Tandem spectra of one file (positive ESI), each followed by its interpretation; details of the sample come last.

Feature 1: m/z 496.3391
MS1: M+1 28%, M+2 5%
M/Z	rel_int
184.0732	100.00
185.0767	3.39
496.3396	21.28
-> Ion formula C24H51NO7P+; adduct and structure open. Likely class: Glycerophospholipids. (p = 0.99). RT = 21.5 min Collision energy 25.
Assigned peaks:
184.0732 C5H15NO4P+
496.3396 precursor

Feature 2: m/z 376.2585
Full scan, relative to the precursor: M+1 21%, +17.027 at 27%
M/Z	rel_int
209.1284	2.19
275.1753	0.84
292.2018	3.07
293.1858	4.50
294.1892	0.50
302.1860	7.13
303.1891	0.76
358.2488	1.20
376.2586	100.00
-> Ion formula C21H34N3O3+; adduct and structure open. Likely class: Benzene and substituted derivatives. (p = 0.93). RT = 19.3 min Collision energy 25.
Assigned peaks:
209.1284 C11H17N2O2+
275.1753 C16H23N2O2+
292.2018 C16H26N3O2+
293.1858 C16H25N2O3+
302.1860 C17H24N3O2+
358.2488 C21H32N3O2+
376.2586 precursor

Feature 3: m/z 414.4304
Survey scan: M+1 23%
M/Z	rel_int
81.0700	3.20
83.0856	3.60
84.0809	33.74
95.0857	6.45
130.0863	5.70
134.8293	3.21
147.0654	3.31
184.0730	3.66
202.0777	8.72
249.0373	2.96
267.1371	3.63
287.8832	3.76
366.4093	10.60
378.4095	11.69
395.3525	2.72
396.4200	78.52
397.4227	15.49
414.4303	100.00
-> Ion formula probably C26H56NO2+. (p = 0.87). RT = 21.9 min Collision energy 25.
Assigned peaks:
81.0700 C6H9+
83.0856 C6H11+
84.0809 C5H10N+
95.0857 C7H11+
366.4093 C25H52N+
378.4095 C26H52N+
396.4200 C26H54NO+
414.4303 precursor

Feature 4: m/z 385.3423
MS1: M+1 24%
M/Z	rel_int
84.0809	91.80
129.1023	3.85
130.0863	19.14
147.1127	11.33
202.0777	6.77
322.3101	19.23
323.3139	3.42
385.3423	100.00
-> Ion C22H45N2O3+, likely [M+H]+ of C22H44N2O3; structure open. (p = 0.98). RT = 19.7 min Collision energy 25.
Ranked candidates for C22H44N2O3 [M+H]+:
2-amino-6-(hexadecanoylamino)hexanoic acid, CCCCCCCCCCCCCCCC(=O)NCCCCC(N)C(=O)O: 0.18
Lys-C16:0, CCCCCCCCCCCCCCCC(=O)NC(CCCCN)C(=O)O: 0.12
not listed: 0.70
Assigned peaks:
84.0809 C5H10N+
129.1023 C6H13N2O+
130.0863 C6H12NO2+
147.1127 C6H15N2O2+
322.3101 C21H40NO+
385.3423 precursor

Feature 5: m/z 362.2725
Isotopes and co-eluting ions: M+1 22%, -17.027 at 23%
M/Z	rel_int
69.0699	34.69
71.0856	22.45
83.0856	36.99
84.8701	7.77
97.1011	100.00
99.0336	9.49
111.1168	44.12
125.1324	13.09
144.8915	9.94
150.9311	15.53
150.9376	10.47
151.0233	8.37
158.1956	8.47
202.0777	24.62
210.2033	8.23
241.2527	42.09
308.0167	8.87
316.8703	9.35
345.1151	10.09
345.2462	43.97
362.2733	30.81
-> Ion formula C19H40NO3S+; adduct and structure open. (p = 0.91). RT = 19.3 min Collision energy 25.
Assigned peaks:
69.0699 C5H9+
71.0856 C5H11+
83.0856 C6H11+
97.1011 C7H13+
111.1168 C8H15+
125.1324 C9H17+
241.2527 C16H33O+
345.2462 C19H37O3S+
362.2733 precursor

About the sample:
Organism or sample type: Homo sapiens
Mass spectrometer: Thermo Fisher Scientific Orbitrap Fusion
Clinical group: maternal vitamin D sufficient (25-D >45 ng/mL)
Material: infant stool
Extract: methanol
Run details: sample source: Infant Stool MS Ionization; chromatography: Reversed phase; Phenomenex Luna C18 (100 mm x 1 mm, 3-micron, 100 angstrom Pore)
Data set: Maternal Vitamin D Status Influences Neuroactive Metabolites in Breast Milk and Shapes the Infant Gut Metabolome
